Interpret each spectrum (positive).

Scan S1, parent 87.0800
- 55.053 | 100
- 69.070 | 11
Likely formula C5H10O ([M+H]+, ion C5H11O+). Class: Organooxygen compounds. Estimated probability 1.00. Elutes at 12.1 min.
Structure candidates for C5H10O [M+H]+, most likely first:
- Pentanal, CCCCC=O 0.06
- 2-Pentanone, CCCC(C)=O 0.05
- Isovaleraldehyde, CC(C)CC=O 0.05
- other 0.84
Annotated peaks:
- 55.053 C4H7+
- 69.070 C5H9+

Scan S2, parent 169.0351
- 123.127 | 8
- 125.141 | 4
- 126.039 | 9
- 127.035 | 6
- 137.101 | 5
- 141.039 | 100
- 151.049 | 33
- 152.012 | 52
Best structure, with high confidence: Uric acid, O=c1[nH]c(=O)c2[nH]c(O)nc2[nH]1 (C5H4N4O3, [M+H]+). Estimated probability 1.00. Elutes at 3.1 min.
Structure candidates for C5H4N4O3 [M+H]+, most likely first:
- Uric acid, O=c1[nH]c(=O)c2[nH]c(O)nc2[nH]1 1.00
- other 0.00
Annotated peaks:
- 141.039 C4H5N4O2+

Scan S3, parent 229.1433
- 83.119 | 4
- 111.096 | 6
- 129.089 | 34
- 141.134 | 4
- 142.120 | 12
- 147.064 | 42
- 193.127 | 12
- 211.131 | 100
Ion formula C12H21O4+; adduct and structure open. Estimated probability 0.94. Elutes at 4.9 min.
Annotated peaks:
- 147.064 C6H11O4+
- 211.131 C12H19O3+

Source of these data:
Source: Homo sapiens
Mass spectrometer: LTQ Orbitrap Velos (Thermo Scientific)
Study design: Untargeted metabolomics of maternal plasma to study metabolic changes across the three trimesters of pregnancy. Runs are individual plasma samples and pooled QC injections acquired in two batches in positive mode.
This injection: material: maternal plasma
Dataset: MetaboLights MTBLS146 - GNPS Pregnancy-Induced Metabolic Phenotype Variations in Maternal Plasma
Tags: Homo sapiens
Repository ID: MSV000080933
